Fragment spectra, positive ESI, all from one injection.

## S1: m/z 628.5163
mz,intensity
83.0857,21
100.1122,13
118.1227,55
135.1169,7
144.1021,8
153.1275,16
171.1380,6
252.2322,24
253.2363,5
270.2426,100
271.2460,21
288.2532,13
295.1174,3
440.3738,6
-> Ion C36H70NO7+, likely [M+H]+ of C36H69NO7; structure open. Eluted at 362 s.
Assigned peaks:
  83.0857: C6H11+
  100.1122: C6H14N+
  118.1227: C6H16NO+
  135.1169: C10H15+
  144.1021: C7H14NO2+
  153.1275: C10H17O+
  171.1380: C10H19O2+
  252.2322: C16H30NO+
  270.2426: C16H32NO2+
  288.2532: C16H34NO3+
  440.3738: C26H50NO4+
Candidates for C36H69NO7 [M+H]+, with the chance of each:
  CCCCCCCC(O)CC(=O)OC(CCCCCCC)CC(=O)OC(CCCCCCC)CC(=O)NC(CO)CC(C)C (in silico): 0.16
  none of these: 0.84

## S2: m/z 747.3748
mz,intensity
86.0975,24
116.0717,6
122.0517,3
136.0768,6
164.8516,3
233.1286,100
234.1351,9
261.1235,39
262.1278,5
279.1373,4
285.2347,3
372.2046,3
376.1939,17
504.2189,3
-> Composition C39H51N6O9+; not identified further. Eluted at 199 s.
Assigned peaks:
  86.0975: C5H12N+
  116.0717: C5H10NO2+
  233.1286: C13H17N2O2+
  234.1351: C11H16N5O+
  261.1235: C14H17N2O3+
  279.1373: C19H19O2+

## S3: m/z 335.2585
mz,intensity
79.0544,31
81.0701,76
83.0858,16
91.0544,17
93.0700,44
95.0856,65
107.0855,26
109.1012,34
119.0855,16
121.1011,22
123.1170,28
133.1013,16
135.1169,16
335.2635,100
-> No confident match or formula. Eluted at 304 s.

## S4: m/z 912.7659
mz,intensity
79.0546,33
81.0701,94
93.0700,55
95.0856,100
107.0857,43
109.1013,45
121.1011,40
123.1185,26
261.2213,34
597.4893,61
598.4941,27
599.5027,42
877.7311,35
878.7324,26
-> Composition C57H102NO7+; not identified further. Likely class: Glycerolipids. Eluted at 403 s.
Assigned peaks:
  79.0546: C6H7+
  81.0701: C6H9+
  93.0700: C7H9+
  95.0856: C7H11+
  107.0857: C8H11+
  109.1013: C8H13+
  121.1011: C9H13+
  261.2213: C18H29O+
  597.4893: C39H65O4+
  599.5027: C39H67O4+
  877.7311: C57H97O6+ (H2O + NH3 lost)
  878.7324: C57H98O6+•

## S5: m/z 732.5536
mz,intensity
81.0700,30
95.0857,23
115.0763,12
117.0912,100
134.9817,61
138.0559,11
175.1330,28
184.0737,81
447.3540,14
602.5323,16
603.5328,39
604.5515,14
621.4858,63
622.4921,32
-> Formula only (level 4): ion C40H79NO8P+; adduct uncertain. Eluted at 295 s.
Assigned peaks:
  81.0700: C6H9+
  95.0857: C7H11+
  115.0763: C6H11O2+
  117.0912: C6H13O2+
  138.0559: C7H8NO2+
  175.1330: C9H19O3+
  184.0737: C5H15NO4P+
  603.5328: C39H71O4+
  621.4858: C34H70O7P+

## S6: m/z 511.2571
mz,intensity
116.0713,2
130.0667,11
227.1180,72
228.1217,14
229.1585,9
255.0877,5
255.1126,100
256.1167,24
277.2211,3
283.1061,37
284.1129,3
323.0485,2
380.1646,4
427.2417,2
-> Ion C27H35N4O6+, likely [M+H]+ of C27H34N4O6; structure open. Eluted at 207 s.
Assigned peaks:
  227.1180: C14H15N2O+
  229.1585: C16H21O+
  255.1126: C15H15N2O2+
  283.1061: C13H17NO6+•

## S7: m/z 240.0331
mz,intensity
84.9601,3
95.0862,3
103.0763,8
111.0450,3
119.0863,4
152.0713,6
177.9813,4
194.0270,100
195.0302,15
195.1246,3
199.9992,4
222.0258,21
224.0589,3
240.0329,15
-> Ion C10H10NO4S+, likely [M+H]+ of C10H9NO4S; structure open. Eluted at 209 s.
Assigned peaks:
  152.0713: C8H10NO2+ (C2O2S lost)
  194.0270: C9H8NO2S+ (CH2O2 lost)
  240.0329: precursor

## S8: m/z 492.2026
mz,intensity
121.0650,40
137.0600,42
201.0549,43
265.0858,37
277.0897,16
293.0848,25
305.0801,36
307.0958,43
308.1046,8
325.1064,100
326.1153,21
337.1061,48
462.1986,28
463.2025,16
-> Composition C28H30NO7+; not identified further. Likely class: 2-arylbenzofuran flavonoids. Eluted at 204 s.
Assigned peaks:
  121.0650: C8H9O+
  137.0600: C8H9O2+
  201.0549: C12H9O3+
  265.0858: C17H13O3+
  305.0801: C19H13O4+
  307.0958: C19H15O4+
  325.1064: C19H17O5+
  326.1153: C19H18O5+•
  337.1061: C20H17O5+

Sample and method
Source: Zea mays
MS platform: Q-Exactive
Preparation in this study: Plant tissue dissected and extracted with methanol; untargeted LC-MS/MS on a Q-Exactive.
Treatment: untreated control
Extract: methanol
Material: corn plant tissue
Dataset: Corn-Bacillus Interaction V
